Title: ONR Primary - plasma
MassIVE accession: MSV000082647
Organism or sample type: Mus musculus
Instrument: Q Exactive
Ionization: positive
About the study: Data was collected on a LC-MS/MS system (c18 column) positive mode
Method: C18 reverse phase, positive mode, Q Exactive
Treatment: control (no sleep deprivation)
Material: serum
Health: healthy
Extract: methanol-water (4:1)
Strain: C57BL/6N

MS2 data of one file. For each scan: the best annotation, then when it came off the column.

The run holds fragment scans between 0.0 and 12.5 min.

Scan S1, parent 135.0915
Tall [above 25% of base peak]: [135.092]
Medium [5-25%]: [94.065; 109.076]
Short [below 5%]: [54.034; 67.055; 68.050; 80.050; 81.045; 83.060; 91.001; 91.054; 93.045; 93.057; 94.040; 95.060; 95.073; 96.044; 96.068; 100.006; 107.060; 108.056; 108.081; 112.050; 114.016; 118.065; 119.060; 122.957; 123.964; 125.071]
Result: Fragment formulas: 109.076 C6H9N2+, 94.065 C6H8N+. The ion is C8H11N2+. tR 706 s.

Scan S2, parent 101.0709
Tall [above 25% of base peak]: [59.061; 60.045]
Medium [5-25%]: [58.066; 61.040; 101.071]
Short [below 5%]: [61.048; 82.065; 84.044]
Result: Fragment formulas: 60.045 C2H6NO+, 59.061 C2H7N2+, 58.066 C3H8N+. Ion formula probably C4H9N2O+. tR 705 s.

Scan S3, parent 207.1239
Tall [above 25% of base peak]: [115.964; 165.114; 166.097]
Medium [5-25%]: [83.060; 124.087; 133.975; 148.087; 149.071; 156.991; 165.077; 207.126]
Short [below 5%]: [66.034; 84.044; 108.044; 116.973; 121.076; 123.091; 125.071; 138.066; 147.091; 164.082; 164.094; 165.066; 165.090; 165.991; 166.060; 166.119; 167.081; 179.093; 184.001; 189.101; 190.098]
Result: Peaks explained: 166.097 C8H12N3O+, 165.114 C8H13N4+, 124.087 C6H10N3+. The ion is C10H15N4O+. tR 704 s.

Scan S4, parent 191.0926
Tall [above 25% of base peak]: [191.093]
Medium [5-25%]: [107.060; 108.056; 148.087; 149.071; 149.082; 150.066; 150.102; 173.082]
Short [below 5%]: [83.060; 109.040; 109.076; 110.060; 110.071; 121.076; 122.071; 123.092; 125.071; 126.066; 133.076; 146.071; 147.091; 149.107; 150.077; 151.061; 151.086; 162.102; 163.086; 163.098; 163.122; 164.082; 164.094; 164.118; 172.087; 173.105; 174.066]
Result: Assigned ions: 150.066 C7H8N3O+, 149.082 C7H9N4+, 148.087 C8H10N3+, 108.056 C5H6N3+. The ion is C9H11N4O+. tR 704 s.

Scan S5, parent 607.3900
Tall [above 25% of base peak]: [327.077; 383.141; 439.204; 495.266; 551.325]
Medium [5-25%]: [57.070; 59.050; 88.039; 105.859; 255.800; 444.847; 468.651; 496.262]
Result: Peaks explained: 495.266 C30H40O4P+, 439.204 C26H32O4P+, 383.141 C22H24O4P+. Ion C38H56O4P+, likely [M+H]+ of C38H55O4P; structure open. Likely class: Organic phosphoric acids and derivatives. tR 639 s.
Ranked candidates for C38H55O4P [M+H]+: 0.15 CC(C)(C)c1ccc(OP(=O)(Oc2ccc(C(C)(C)C)cc2C(C)(C)C)Oc2ccc(C(C)(C)C)cc2C(C)(C)C)cc1 (in silico) | 0.14 (2-tert-butylphenyl) bis(2,4-ditert-butylphenyl) phosphate, CC(C)(C)c1ccc(OP(=O)(Oc2ccccc2C(C)(C)C)Oc2ccc(C(C)(C)C)cc2C(C)(C)C)c(C(C)(C)C)c1 | 0.71 other

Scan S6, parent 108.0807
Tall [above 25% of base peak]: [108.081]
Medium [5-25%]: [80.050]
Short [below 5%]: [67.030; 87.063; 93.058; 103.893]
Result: Ion C7H10N+, likely [M+H]+ of C7H9N; structure open. tR 655 s.
Ranked candidates for C7H9N [M+H]+: 0.09 3-ethylpyridine, CCc1cccnc1 | 0.09 2-ethylpyridine, CCc1ccccn1 | 0.82 other

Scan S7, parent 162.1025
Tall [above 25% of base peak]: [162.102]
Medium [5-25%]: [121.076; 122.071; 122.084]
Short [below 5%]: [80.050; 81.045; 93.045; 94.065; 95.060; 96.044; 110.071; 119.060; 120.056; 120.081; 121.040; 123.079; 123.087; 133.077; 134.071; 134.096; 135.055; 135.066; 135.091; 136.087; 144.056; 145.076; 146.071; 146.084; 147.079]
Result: Peaks explained: 135.091 C8H11N2+, 134.071 C7H8N3+, 122.071 C6H8N3+, 121.076 C7H9N2+, 120.056 C6H6N3+, 119.060 C7H7N2+. The ion is C9H12N3+. tR 704 s.
